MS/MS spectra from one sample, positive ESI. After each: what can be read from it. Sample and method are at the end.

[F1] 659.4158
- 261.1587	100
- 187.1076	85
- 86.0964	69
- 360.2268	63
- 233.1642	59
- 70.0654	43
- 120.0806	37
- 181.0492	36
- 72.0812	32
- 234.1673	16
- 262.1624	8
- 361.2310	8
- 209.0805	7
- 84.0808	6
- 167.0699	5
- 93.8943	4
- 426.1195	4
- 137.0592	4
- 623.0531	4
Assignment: Ion C34H55N6O7+, likely [M+H]+ of C34H54N6O7; structure open. Estimated probability 0.96. It comes off at 3.0 min.
Fragment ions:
- 70.0654 C4H8N+
- 72.0812 C4H10N+
- 84.0808 C5H10N+
- 86.0964 C5H12N+
- 120.0806 C8H10N+
- 137.0592 C8H9O2+
- 167.0699 C9H11O3+
- 181.0492 C9H9O4+
- 187.1076 C8H15N2O3+
- 209.0805 C11H13O4+
- 233.1642 C14H21N2O+
- 261.1587 C15H21N2O2+
- 360.2268 C20H30N3O3+

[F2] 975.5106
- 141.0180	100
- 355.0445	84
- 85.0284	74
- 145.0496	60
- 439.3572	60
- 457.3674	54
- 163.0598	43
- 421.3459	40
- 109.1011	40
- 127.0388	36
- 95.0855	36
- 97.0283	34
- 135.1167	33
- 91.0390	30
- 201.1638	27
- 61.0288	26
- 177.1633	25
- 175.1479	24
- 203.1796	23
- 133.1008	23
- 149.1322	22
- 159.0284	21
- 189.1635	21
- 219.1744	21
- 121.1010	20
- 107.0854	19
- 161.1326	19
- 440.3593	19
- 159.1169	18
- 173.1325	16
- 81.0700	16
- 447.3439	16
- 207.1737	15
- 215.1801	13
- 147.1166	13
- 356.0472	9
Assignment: Composition C48H79O20+; not identified further. Estimated probability 1.00. It comes off at 3.1 min.
Fragment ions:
- 61.0288 C2H5O2+
- 81.0700 C6H9+
- 85.0284 C4H5O2+
- 91.0390 C3H7O3+
- 95.0855 C7H11+
- 97.0283 C5H5O2+
- 107.0854 C8H11+
- 109.1011 C8H13+
- 121.1010 C9H13+
- 127.0388 C6H7O3+
- 133.1008 C10H13+
- 135.1167 C10H15+
- 141.0180 C6H5O4+
- 145.0496 C6H9O4+
- 147.1166 C11H15+
- 149.1322 C11H17+
- 159.0284 C6H7O5+
- 159.1169 C12H15+
- 161.1326 C12H17+
- 163.0598 C6H11O5+
- 173.1325 C13H17+
- 175.1479 C13H19+
- 177.1633 C13H21+
- 189.1635 C14H21+
- 201.1638 C15H21+
- 203.1796 C15H23+
- 207.1737 C14H23O+
- 215.1801 C16H23+
- 219.1744 C15H23O+
- 355.0445 C18H11O8+
- 421.3459 C30H45O+
- 439.3572 C30H47O2+
- 447.3439 C28H47O4+
- 457.3674 C30H49O3+

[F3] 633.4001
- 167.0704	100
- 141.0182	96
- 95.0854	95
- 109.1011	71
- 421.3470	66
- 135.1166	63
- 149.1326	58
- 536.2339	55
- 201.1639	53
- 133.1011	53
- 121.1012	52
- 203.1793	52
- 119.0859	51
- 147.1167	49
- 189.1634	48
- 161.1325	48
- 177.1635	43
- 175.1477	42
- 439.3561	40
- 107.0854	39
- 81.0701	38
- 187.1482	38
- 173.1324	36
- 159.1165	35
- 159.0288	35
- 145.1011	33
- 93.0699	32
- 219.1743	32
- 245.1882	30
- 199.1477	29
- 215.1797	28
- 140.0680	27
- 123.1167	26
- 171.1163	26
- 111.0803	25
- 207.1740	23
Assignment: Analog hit: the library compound | CC(=O)OCC1(C)C(OC(C)=O)CCC2(C)CC3CCC4=C(CC(=O)C5C4(C)CCC(OC(C)=O)C5(C)C)CC3(C)CC21 | [M+H]+ | delta +34.0055 | +H2O2. 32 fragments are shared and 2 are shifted. Ion C36H57O9+, neutral C36H56O9. The formula is firmer than the structure. It comes off at 3.4 min.
Fragment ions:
- 81.0701 C6H9+
- 93.0699 C7H9+
- 95.0854 C7H11+
- 107.0854 C8H11+
- 109.1011 C8H13+
- 119.0859 C9H11+
- 121.1012 C9H13+
- 123.1167 C9H15+
- 133.1011 C10H13+
- 135.1166 C10H15+
- 141.0182 C6H5O4+
- 145.1011 C11H13+
- 147.1167 C11H15+
- 149.1326 C11H17+
- 159.1165 C12H15+
- 161.1325 C12H17+
- 171.1163 C13H15+
- 173.1324 C13H17+
- 175.1477 C13H19+
- 177.1635 C13H21+
- 187.1482 C14H19+
- 189.1634 C14H21+
- 199.1477 C15H19+
- 201.1639 C15H21+
- 203.1793 C15H23+
- 215.1797 C16H23+
- 219.1743 C15H23O+
- 439.3561 C30H47O2+

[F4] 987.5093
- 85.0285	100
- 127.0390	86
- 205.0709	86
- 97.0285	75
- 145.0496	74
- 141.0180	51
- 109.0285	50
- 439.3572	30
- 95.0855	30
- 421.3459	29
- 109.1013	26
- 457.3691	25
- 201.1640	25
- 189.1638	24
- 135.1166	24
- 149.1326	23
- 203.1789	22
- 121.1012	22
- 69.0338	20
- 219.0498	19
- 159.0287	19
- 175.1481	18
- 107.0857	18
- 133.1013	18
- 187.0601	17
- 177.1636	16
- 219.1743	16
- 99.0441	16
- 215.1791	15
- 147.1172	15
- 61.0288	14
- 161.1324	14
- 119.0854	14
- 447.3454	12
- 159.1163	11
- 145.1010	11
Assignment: Composition C49H79O20+; not identified further. Likely class: Prenol lipids. Estimated probability 0.92. It comes off at 3.4 min.
Fragment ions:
- 61.0288 C2H5O2+
- 69.0338 C4H5O+
- 85.0285 C4H5O2+
- 95.0855 C7H11+
- 97.0285 C5H5O2+
- 99.0441 C5H7O2+
- 107.0857 C8H11+
- 109.0285 C6H5O2+
- 109.1013 C8H13+
- 119.0854 C9H11+
- 121.1012 C9H13+
- 127.0390 C6H7O3+
- 133.1013 C10H13+
- 135.1166 C10H15+
- 141.0180 C6H5O4+
- 145.0496 C6H9O4+
- 145.1010 C11H13+
- 147.1172 C11H15+
- 149.1326 C11H17+
- 159.0287 C6H7O5+
- 159.1163 C12H15+
- 161.1324 C12H17+
- 175.1481 C13H19+
- 177.1636 C13H21+
- 187.0601 C8H11O5+
- 189.1638 C14H21+
- 201.1640 C15H21+
- 203.1789 C15H23+
- 205.0709 C8H13O6+
- 215.1791 C16H23+
- 219.0498 C8H11O7+
- 219.1743 C15H23O+
- 421.3459 C30H45O+
- 439.3572 C30H47O2+
- 447.3454 C28H47O4+
- 457.3691 C30H49O3+

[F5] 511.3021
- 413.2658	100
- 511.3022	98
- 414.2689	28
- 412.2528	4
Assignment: Ion C29H44NaO6+, likely [M+Na]+ of C29H44O6; structure open. Estimated probability 0.95. It comes off at 4.0 min.

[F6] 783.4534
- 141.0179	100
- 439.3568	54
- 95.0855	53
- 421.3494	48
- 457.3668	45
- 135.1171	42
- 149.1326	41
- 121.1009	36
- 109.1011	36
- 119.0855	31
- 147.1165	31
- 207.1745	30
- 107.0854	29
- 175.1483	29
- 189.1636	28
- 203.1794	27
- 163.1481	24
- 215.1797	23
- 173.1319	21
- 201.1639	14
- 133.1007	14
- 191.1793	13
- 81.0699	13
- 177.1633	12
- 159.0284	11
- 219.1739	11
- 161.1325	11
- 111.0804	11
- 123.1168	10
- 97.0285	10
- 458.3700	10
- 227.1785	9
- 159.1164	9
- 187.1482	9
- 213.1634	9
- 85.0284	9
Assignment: Ion C41H67O14+, likely [M+H]+ of C41H66O14; structure open. Likely class: Prenol lipids. Estimated probability 0.98. It comes off at 3.3 min.
Fragment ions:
- 81.0699 C6H9+
- 85.0284 C4H5O2+
- 95.0855 C7H11+
- 97.0285 C5H5O2+
- 107.0854 C8H11+
- 109.1011 C8H13+
- 111.0804 C7H11O+
- 119.0855 C9H11+
- 121.1009 C9H13+
- 123.1168 C9H15+
- 133.1007 C10H13+
- 135.1171 C10H15+
- 141.0179 C6H5O4+
- 147.1165 C11H15+
- 149.1326 C11H17+
- 159.0284 C6H7O5+
- 159.1164 C12H15+
- 161.1325 C12H17+
- 163.1481 C12H19+
- 173.1319 C13H17+
- 175.1483 C13H19+
- 177.1633 C13H21+
- 187.1482 C14H19+
- 189.1636 C14H21+
- 191.1793 C14H23+
- 201.1639 C15H21+
- 203.1794 C15H23+
- 207.1745 C14H23O+
- 213.1634 C16H21+
- 215.1797 C16H23+
- 219.1739 C15H23O+
- 227.1785 C17H23+
- 421.3494 C23H49O6+
- 439.3568 C30H47O2+
- 457.3668 C30H49O3+

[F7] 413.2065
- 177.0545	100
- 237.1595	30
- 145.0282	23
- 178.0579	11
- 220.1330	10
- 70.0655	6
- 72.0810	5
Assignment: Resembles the [M+H]+ spectrum of Diferuloyl putrescine (COc1cc(C=CC(=O)NCCCCNC(=O)C=Cc2ccc(O)c(OC)c2)ccc1O, m/z 441.2020); the precursor differs by -CO. (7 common, 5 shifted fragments) Likely C23H28N2O5, observed as [M+H]+. The scaffold is a hypothesis. It comes off at 3.0 min.
Fragment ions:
- 145.0282 C9H5O2+
- 177.0545 C10H9O3+
- 220.1330 C13H18NO2+
- 237.1595 C13H21N2O2+

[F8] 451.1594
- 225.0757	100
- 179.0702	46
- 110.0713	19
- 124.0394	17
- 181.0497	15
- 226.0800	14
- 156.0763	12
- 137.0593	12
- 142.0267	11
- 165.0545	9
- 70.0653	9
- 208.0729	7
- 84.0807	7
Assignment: Composition C22H27O10+; not identified further. Estimated probability 0.91. It comes off at 3.0 min.
Ranked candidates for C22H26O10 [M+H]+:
- COc1cc(C(=O)C(CO)Oc2c(OC)cc(C(=O)CCO)cc2OC)cc(OC)c1O (in silico): 9%
- COc1cc(C(=O)CC(O)Oc2c(OC)cc(C(=O)CCO)cc2OC)cc(OC)c1O: 6%
- something else: 85%
Fragment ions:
- 137.0593 C8H9O2+
- 142.0267 C6H6O4+•
- 165.0545 C9H9O3+
- 179.0702 C10H11O3+
- 181.0497 C9H9O4+
- 225.0757 C11H13O5+

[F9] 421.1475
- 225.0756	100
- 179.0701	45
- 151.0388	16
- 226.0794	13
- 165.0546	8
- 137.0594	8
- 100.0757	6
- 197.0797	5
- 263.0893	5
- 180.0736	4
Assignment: Composition C21H25O9+; not identified further. Estimated probability 0.99. It comes off at 3.0 min.
Fragment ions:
- 137.0594 C8H9O2+
- 151.0388 C8H7O3+
- 165.0546 C9H9O3+
- 179.0701 C10H11O3+
- 197.0797 C10H13O4+
- 225.0756 C11H13O5+
- 263.0893 C14H15O5+

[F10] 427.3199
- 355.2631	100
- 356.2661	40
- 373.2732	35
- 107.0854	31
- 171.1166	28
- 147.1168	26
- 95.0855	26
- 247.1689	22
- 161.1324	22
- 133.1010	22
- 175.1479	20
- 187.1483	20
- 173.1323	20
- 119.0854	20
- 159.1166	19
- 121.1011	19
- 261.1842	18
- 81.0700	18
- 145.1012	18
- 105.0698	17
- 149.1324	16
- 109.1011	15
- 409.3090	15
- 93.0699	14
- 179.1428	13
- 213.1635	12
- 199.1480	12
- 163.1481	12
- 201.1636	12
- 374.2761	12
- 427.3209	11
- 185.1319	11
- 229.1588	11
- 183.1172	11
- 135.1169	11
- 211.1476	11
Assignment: Composition C28H43O3+; not identified further. Likely class: Steroids and steroid derivatives. Estimated probability 0.96. It comes off at 4.1 min.
Ranked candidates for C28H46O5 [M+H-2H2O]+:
- CC(CCC(=O)OCC=CCO)C1CCC2C3CCC4CC(O)CCC4(C)C3CC(O)C12C: 25%
- CC(CCC(=O)OCC=CCO)C1CCC2C3C(O)CC4CCCCC4(C)C3CC(O)C12C: 8%
- CC(CCC(=O)OC(C)(C)C)C1CCC2C3C(O)CC4CC(=O)CCC4(C)C3CC(O)C12C (in silico): 5%
- something else: 62%
Fragment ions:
- 81.0700 C6H9+
- 93.0699 C7H9+
- 95.0855 C7H11+
- 105.0698 C8H9+
- 107.0854 C8H11+
- 109.1011 C8H13+
- 119.0854 C9H11+
- 121.1011 C9H13+
- 133.1010 C10H13+
- 135.1169 C10H15+
- 145.1012 C11H13+
- 147.1168 C11H15+
- 149.1324 C11H17+
- 159.1166 C12H15+
- 161.1324 C12H17+
- 163.1481 C12H19+
- 171.1166 C13H15+
- 173.1323 C13H17+
- 175.1479 C13H19+
- 179.1428 C12H19O+
- 183.1172 C14H15+
- 185.1319 C14H17+
- 187.1483 C14H19+
- 199.1480 C15H19+
- 201.1636 C15H21+
- 211.1476 C16H19+
- 213.1635 C16H21+
- 229.1588 C16H21O+
- 247.1689 C16H23O2+
- 261.1842 C17H25O2+
- 355.2631 C24H35O2+
- 373.2732 C24H37O3+
- 409.3090 C28H41O2+
- 427.3209 C28H43O3+ precursor

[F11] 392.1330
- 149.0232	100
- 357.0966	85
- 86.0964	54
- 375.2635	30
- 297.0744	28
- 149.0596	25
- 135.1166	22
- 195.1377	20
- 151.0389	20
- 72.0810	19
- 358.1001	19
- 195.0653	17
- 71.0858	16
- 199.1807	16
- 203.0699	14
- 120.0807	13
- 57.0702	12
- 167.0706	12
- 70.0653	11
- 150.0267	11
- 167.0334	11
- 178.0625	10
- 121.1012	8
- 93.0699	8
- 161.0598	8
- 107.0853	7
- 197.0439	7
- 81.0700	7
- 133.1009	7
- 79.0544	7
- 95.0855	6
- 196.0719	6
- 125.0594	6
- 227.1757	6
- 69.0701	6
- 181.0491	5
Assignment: Composition C19H22NO8+; not identified further. Estimated probability 0.99. It comes off at 2.8 min.
Fragment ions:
- 57.0702 C4H9+
- 69.0701 C5H9+
- 71.0858 C5H11+
- 79.0544 C6H7+
- 81.0700 C6H9+
- 93.0699 C7H9+
- 95.0855 C7H11+
- 107.0853 C8H11+
- 121.1012 C9H13+
- 125.0594 C7H9O2+
- 133.1009 C10H13+
- 135.1166 C10H15+
- 149.0232 C8H5O3+
- 149.0596 C9H9O2+
- 151.0389 C8H7O3+
- 161.0598 C10H9O2+
- 167.0334 C8H7O4+
- 167.0706 C9H11O3+
- 181.0491 C9H9O4+
- 195.0653 C10H11O4+
- 197.0439 C9H9O5+
- 203.0699 C12H11O3+
- 297.0744 C17H13O5+
- 357.0966 C19H17O7+

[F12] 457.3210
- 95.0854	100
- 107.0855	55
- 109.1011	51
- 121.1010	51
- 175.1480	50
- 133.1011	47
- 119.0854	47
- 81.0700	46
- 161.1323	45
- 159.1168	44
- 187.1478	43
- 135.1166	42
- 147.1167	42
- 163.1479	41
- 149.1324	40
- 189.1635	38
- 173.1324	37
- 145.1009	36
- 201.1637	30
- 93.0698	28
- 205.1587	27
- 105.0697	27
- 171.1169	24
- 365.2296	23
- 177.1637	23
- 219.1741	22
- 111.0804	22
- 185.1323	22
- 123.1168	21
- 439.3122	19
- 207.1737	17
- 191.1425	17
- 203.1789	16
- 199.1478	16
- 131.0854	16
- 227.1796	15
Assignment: C31H41N2O+ fits the precursor and fragments; [M+H]+ of C31H40N2O. Structure not assigned. It comes off at 4.1 min.
Fragment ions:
- 81.0700 C6H9+
- 93.0698 C7H9+
- 95.0854 C7H11+
- 105.0697 C8H9+
- 107.0855 C8H11+
- 109.1011 C8H13+
- 111.0804 C7H11O+
- 119.0854 C9H11+
- 121.1010 C9H13+
- 123.1168 C9H15+
- 131.0854 C10H11+
- 133.1011 C10H13+
- 135.1166 C10H15+
- 145.1009 C11H13+
- 147.1167 C11H15+
- 149.1324 C11H17+
- 159.1168 C12H15+
- 161.1323 C12H17+
- 163.1479 C12H19+
- 171.1169 C13H15+
- 173.1324 C13H17+
- 175.1480 C13H19+
- 177.1637 C13H21+
- 185.1323 C14H17+
- 187.1478 C14H19+
- 189.1635 C14H21+
- 191.1425 C13H19O+
- 199.1478 C15H19+
- 201.1637 C15H21+
- 203.1789 C15H23+
- 205.1587 C14H21O+
- 207.1737 C14H23O+
- 219.1741 C15H23O+
- 227.1796 C17H23+
- 439.3122 C31H39N2+

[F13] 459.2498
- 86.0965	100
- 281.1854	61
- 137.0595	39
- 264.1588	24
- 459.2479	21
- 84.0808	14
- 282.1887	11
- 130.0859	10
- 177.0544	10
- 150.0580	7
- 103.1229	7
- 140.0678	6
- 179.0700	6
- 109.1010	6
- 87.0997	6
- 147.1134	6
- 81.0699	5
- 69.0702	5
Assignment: Ion C25H35N2O6+, likely [M+H]+ of C25H34N2O6; structure open. Likely class: Phenols. Estimated probability 0.97. It comes off at 3.0 min.
Ranked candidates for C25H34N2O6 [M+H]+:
- COc1cc(CCC(=O)NCCCCCNC(=O)CCc2ccc(O)c(OC)c2)ccc1O (in silico): 16%
- COc1ccc(CCC(=O)NCCCCCNC(=O)CCc2ccc(OC)c(O)c2)cc1O (in silico): 4%
- something else: 80%
Fragment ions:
- 69.0702 C5H9+
- 81.0699 C6H9+
- 84.0808 C5H10N+
- 86.0965 C5H12N+
- 103.1229 C5H15N2+
- 109.1010 C8H13+
- 130.0859 C6H12NO2+
- 137.0595 C8H9O2+
- 147.1134 C6H15N2O2+
- 177.0544 C10H9O3+
- 179.0700 C10H11O3+
- 264.1588 C15H22NO3+
- 281.1854 C15H25N2O3+
- 459.2479 C25H35N2O6+ precursor

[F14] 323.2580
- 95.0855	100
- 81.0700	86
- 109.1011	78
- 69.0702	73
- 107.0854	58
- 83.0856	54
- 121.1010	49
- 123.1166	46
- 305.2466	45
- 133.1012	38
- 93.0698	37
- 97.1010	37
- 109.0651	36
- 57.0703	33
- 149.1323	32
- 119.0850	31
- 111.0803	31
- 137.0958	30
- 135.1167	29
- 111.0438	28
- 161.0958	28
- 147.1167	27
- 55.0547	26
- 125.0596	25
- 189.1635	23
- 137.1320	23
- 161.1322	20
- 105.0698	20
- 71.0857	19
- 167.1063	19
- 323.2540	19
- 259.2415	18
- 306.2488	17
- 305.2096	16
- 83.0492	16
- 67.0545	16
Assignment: Level 3: related to FA 20:4, with +H2O (+18.0106 Da). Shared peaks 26, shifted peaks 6. Ion formula C20H35O3+. The scaffold is a hypothesis. It comes off at 3.9 min.
Fragment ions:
- 55.0547 C4H7+
- 57.0703 C4H9+
- 67.0545 C5H7+
- 69.0702 C5H9+
- 71.0857 C5H11+
- 81.0700 C6H9+
- 83.0856 C6H11+
- 93.0698 C7H9+
- 95.0855 C7H11+
- 97.1010 C7H13+
- 105.0698 C8H9+
- 107.0854 C8H11+
- 109.0651 C7H9O+
- 109.1011 C8H13+
- 111.0803 C7H11O+
- 119.0850 C9H11+
- 121.1010 C9H13+
- 123.1166 C9H15+
- 133.1012 C10H13+
- 135.1167 C10H15+
- 137.0958 C9H13O+
- 147.1167 C11H15+
- 149.1323 C11H17+
- 161.0958 C11H13O+
- 161.1322 C12H17+
- 167.1063 C10H15O2+
- 305.2466 C20H33O2+
- 323.2540 C20H35O3+ precursor

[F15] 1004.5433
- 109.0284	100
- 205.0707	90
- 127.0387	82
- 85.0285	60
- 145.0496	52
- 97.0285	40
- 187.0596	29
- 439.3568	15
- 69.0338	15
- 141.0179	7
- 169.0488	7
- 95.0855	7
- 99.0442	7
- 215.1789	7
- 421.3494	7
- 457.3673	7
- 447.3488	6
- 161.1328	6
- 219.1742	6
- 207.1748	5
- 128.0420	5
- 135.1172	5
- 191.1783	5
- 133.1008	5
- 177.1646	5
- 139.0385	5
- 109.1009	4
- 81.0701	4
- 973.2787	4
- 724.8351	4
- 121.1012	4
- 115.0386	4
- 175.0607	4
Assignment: Ion C49H82NO20+, likely [M+NH4]+ of C49H78O20; structure open. Estimated probability 0.98. It comes off at 3.4 min.
Fragment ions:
- 69.0338 C4H5O+
- 81.0701 C6H9+
- 85.0285 C4H5O2+
- 95.0855 C7H11+
- 97.0285 C5H5O2+
- 99.0442 C5H7O2+
- 109.0284 C6H5O2+
- 109.1009 C8H13+
- 115.0386 C5H7O3+
- 121.1012 C9H13+
- 127.0387 C6H7O3+
- 133.1008 C10H13+
- 135.1172 C10H15+
- 139.0385 C7H7O3+
- 141.0179 C6H5O4+
- 145.0496 C6H9O4+
- 161.1328 C12H17+
- 169.0488 C8H9O4+
- 175.0607 C7H11O5+
- 177.1646 C13H21+
- 187.0596 C8H11O5+
- 191.1783 C14H23+
- 205.0707 C8H13O6+
- 207.1748 C14H23O+
- 215.1789 C16H23+
- 219.1742 C15H23O+
- 421.3494 C23H49O6+
- 439.3568 C30H47O2+
- 457.3673 C30H49O3+

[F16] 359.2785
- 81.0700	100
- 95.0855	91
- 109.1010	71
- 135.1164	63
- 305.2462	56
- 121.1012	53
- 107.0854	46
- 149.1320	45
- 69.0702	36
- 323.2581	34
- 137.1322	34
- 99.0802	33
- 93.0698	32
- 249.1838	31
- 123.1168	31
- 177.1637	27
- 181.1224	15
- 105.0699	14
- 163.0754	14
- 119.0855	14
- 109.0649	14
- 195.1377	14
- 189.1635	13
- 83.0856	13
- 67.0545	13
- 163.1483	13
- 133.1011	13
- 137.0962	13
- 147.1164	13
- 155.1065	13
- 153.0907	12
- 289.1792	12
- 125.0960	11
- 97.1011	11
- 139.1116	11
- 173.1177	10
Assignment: Ion C20H39O5+, likely [M+H]+ of C20H38O5; structure open. Estimated probability 0.93. It comes off at 3.6 min.
Fragment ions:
- 67.0545 C5H7+
- 69.0702 C5H9+
- 81.0700 C6H9+
- 83.0856 C6H11+
- 93.0698 C7H9+
- 95.0855 C7H11+
- 97.1011 C7H13+
- 99.0802 C6H11O+
- 105.0699 C8H9+
- 107.0854 C8H11+
- 109.0649 C7H9O+
- 109.1010 C8H13+
- 119.0855 C9H11+
- 121.1012 C9H13+
- 123.1168 C9H15+
- 125.0960 C8H13O+
- 133.1011 C10H13+
- 135.1164 C10H15+
- 137.0962 C9H13O+
- 137.1322 C10H17+
- 139.1116 C9H15O+
- 147.1164 C11H15+
- 149.1320 C11H17+
- 153.0907 C9H13O2+
- 155.1065 C9H15O2+
- 163.0754 C10H11O2+
- 163.1483 C12H19+
- 173.1177 C9H17O3+
- 177.1637 C13H21+
- 181.1224 C11H17O2+
- 189.1635 C14H21+
- 195.1377 C12H19O2+
- 305.2462 C20H33O2+
- 323.2581 C20H35O3+

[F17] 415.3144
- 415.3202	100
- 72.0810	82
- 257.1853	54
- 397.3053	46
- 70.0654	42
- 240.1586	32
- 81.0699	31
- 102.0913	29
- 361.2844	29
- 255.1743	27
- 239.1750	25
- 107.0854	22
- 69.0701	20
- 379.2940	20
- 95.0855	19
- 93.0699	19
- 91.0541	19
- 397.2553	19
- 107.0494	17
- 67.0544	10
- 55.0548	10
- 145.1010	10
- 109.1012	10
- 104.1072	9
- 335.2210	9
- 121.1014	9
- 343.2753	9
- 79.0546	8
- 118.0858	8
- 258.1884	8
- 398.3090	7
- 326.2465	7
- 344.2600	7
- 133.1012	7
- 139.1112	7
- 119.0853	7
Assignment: No confident match or formula. It comes off at 3.2 min.

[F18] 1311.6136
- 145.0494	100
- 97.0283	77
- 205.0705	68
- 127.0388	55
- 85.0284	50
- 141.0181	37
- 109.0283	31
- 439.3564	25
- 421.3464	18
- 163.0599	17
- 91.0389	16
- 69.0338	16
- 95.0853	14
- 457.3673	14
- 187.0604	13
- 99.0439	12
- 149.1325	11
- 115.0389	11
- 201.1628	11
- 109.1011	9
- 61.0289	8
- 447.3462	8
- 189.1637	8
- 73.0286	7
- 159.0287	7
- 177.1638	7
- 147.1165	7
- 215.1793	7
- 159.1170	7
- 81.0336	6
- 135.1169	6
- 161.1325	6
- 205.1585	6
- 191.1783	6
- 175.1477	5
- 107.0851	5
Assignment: Composition C61H99O30+; not identified further. Estimated probability 0.92. It comes off at 3.1 min.
Fragment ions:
- 61.0289 C2H5O2+
- 69.0338 C4H5O+
- 73.0286 C3H5O2+
- 81.0336 C5H5O+
- 85.0284 C4H5O2+
- 91.0389 C3H7O3+
- 95.0853 C7H11+
- 97.0283 C5H5O2+
- 99.0439 C5H7O2+
- 107.0851 C8H11+
- 109.0283 C6H5O2+
- 109.1011 C8H13+
- 115.0389 C5H7O3+
- 127.0388 C6H7O3+
- 135.1169 C10H15+
- 141.0181 C6H5O4+
- 145.0494 C6H9O4+
- 147.1165 C11H15+
- 149.1325 C11H17+
- 159.0287 C6H7O5+
- 159.1170 C12H15+
- 161.1325 C12H17+
- 163.0599 C6H11O5+
- 175.1477 C13H19+
- 177.1638 C13H21+
- 187.0604 C8H11O5+
- 189.1637 C14H21+
- 191.1783 C14H23+
- 201.1628 C15H21+
- 205.0705 C8H13O6+
- 205.1585 C14H21O+
- 215.1793 C16H23+
- 421.3464 C30H45O+
- 439.3564 C30H47O2+
- 447.3462 C28H47O4+
- 457.3673 C30H49O3+

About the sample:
Organism: Mus musculus
Instrument: Q Exactive
Study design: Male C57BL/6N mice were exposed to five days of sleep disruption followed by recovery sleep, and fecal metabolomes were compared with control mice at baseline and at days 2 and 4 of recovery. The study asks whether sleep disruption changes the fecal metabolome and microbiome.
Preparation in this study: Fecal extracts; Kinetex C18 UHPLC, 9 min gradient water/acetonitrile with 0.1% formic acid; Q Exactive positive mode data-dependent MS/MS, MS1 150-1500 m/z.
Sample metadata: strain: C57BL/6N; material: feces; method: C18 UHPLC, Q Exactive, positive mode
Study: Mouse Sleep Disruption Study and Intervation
Keywords: Sleep Disruption
MassIVE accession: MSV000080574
